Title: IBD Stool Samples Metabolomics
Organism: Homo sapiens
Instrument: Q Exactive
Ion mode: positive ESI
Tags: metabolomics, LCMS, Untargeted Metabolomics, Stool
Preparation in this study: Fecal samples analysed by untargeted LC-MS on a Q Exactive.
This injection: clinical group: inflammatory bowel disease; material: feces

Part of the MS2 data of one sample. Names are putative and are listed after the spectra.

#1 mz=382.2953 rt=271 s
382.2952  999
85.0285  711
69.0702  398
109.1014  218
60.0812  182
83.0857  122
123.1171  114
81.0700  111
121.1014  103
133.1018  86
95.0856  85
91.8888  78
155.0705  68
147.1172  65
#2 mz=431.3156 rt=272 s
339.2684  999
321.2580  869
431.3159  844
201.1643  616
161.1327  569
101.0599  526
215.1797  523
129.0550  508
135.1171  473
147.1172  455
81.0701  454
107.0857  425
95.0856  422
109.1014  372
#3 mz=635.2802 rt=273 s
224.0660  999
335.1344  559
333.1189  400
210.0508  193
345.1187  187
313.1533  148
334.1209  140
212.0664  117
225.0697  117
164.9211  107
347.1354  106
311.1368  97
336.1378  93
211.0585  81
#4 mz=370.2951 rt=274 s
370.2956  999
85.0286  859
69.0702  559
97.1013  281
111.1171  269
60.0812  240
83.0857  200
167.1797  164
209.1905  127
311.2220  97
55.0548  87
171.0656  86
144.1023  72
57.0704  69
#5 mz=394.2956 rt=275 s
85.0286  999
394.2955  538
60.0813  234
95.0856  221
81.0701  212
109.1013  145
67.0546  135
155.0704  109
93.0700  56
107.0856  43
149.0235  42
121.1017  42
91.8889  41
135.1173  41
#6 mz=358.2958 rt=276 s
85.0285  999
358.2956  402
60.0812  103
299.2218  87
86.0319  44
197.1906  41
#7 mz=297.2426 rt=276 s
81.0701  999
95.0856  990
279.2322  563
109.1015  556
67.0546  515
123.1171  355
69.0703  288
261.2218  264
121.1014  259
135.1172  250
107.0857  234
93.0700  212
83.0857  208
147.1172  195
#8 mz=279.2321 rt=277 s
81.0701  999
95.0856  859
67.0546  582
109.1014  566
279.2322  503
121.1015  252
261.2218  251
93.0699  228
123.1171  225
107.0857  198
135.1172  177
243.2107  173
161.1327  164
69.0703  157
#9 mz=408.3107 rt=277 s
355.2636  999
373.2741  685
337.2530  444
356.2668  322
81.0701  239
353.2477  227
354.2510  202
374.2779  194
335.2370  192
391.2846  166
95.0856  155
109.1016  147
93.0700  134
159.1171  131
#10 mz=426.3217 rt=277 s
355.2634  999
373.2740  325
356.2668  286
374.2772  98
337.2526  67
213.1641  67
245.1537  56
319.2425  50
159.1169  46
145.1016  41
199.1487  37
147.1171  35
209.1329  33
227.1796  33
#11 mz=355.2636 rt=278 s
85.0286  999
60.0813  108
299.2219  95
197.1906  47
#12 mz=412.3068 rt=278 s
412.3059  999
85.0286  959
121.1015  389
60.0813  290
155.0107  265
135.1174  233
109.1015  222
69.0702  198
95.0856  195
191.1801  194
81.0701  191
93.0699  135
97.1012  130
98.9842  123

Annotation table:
1 (382.2953): The ion is C22H40NO4+.
Peaks: 60.0812 = C3H10N+ | 69.0702 = C5H9+ | 81.0700 = C6H9+ | 83.0857 = C6H11+ | 85.0285 = C4H5O2+ | 95.0856 = C7H11+ | 109.1014 = C8H13+ | 121.1014 = C9H13+ | 123.1171 = C9H15+ | 133.1018 = C10H13+ | 147.1172 = C11H15+ | 155.0705 = C8H11O3+ | 382.2952 = C22H40NO4+ precursor
2 (431.3156): The ion is C27H43O4+. Likely class: Steroids and steroid derivatives. May be an in-source fragment.
Peaks: 81.0701 = C6H9+ | 95.0856 = C7H11+ | 101.0599 = C5H9O2+ | 107.0857 = C8H11+ | 109.1014 = C8H13+ | 129.0550 = C6H9O3+ | 135.1171 = C10H15+ | 147.1172 = C11H15+ | 161.1327 = C12H17+ | 201.1643 = C15H21+ | 215.1797 = C16H23+ | 321.2580 = C24H33+ | 339.2684 = C24H35O+ (loss of C3H8O3) | 431.3159 = C27H43O4+ precursor
3 (635.2802): Unknown.
4 (370.2951): Level 3: CAR 14:1 | C21H39NO4 | [M+H]+. Double-bond position and branching are not determined.
Peaks: 55.0548 = C4H7+ | 57.0704 = C4H9+ | 60.0812 = C3H10N+ | 69.0702 = C5H9+ | 83.0857 = C6H11+ | 85.0286 = C4H5O2+ | 97.1013 = C7H13+ | 111.1171 = C8H15+ | 144.1023 = C7H14NO2+ | 167.1797 = C12H23+ | 171.0656 = C8H11O4+ | 209.1905 = C14H25O+ | 311.2220 = C18H31O4+ (loss of C3H9N) | 370.2956 = C21H40NO4+ precursor
5 (394.2956): The ion is C23H40NO4+. Likely class: Fatty Acyls.
Peaks: 60.0813 = C3H10N+ | 67.0546 = C5H7+ | 81.0701 = C6H9+ | 85.0286 = C4H5O2+ | 93.0700 = C7H9+ | 95.0856 = C7H11+ | 107.0856 = C8H11+ | 109.1013 = C8H13+ | 121.1017 = C9H13+ | 135.1173 = C10H15+ | 149.0235 = C8H5O3+ | 155.0704 = C8H11O3+ | 394.2955 = C23H40NO4+ precursor
6 (358.2958): acylcarnitine; CAR 13:0; C20H39NO4; [M+H]+. The spectrum gives chain length, not branching or attachment site.
Peaks: 60.0812 = C3H10N+ | 85.0285 = C4H5O2+ | 197.1906 = C13H25O+ | 299.2218 = C17H31O4+ (loss of C3H9N) | 358.2956 = C20H40NO4+ precursor
7 (297.2426): The ion is C18H33O3+.
Peaks: 67.0546 = C5H7+ | 69.0703 = C5H9+ | 81.0701 = C6H9+ | 83.0857 = C6H11+ | 93.0700 = C7H9+ | 95.0856 = C7H11+ | 107.0857 = C8H11+ | 109.1015 = C8H13+ | 121.1014 = C9H13+ | 123.1171 = C9H15+ | 135.1172 = C10H15+ | 147.1172 = C11H15+ | 261.2218 = C18H29O+ (loss of 2 H2O) | 279.2322 = C18H31O2+ (loss of H2O)
8 (279.2321): The ion is C18H31O2+. Likely class: Fatty Acyls.
Peaks: 67.0546 = C5H7+ | 69.0703 = C5H9+ | 81.0701 = C6H9+ | 93.0699 = C7H9+ | 95.0856 = C7H11+ | 107.0857 = C8H11+ | 109.1014 = C8H13+ | 121.1015 = C9H13+ | 123.1171 = C9H15+ | 135.1172 = C10H15+ | 161.1327 = C12H17+ | 243.2107 = C18H27+ (loss of 2 H2O) | 261.2218 = C18H29O+ (loss of H2O) | 279.2322 = C18H31O2+ precursor
9 (408.3107): The ion is C24H42NO4+. Likely class: Steroids and steroid derivatives.
Peaks: 81.0701 = C6H9+ | 93.0700 = C7H9+ | 95.0856 = C7H11+ | 109.1016 = C8H13+ | 159.1171 = C12H15+ | 337.2530 = C24H33O+ (loss of H9NO3) | 355.2636 = C24H35O2+ (loss of 2 H2O + NH3) | 373.2741 = C24H37O3+ (loss of H2O + NH3) | 391.2846 = C24H39O4+ (loss of NH3)
10 (426.3217): C24H40O5, seen as [M+NH4]+. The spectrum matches cholic acid, CC(CCC(=O)O)C1CCC2C3C(O)CC4CC(O)CCC4(C)C3CC(O)C12C (MSI level 2). (Lipids and lipid-like molecules > Steroids and steroid derivatives).
Peaks: 145.1016 = C11H13+ | 147.1171 = C11H15+ | 159.1169 = C12H15+ | 199.1487 = C15H19+ | 209.1329 = C16H17+ | 213.1641 = C16H21+ | 227.1796 = C17H23+ | 337.2526 = C24H33O+ (loss of H11NO4) | 355.2634 = C24H35O2+ (loss of H9NO3) | 373.2740 = C24H37O3+ (loss of 2 H2O + NH3)
11 (355.2636): The ion is C24H35O2+. This ion alone may not settle the call.
Peaks: 85.0286 = C4H5O2+ | 197.1906 = C13H25O+
12 (412.3068): Lipid: CAR 16:2;O (C23H41NO5, [M+H]+).
Peaks: 60.0813 = C3H10N+ | 69.0702 = C5H9+ | 81.0701 = C6H9+ | 85.0286 = C4H5O2+ | 93.0699 = C7H9+ | 95.0856 = C7H11+ | 97.1012 = C7H13+ | 109.1015 = C8H13+ | 121.1015 = C9H13+ | 135.1174 = C10H15+ | 191.1801 = C14H23+ | 412.3059 = C23H42NO5+ precursor
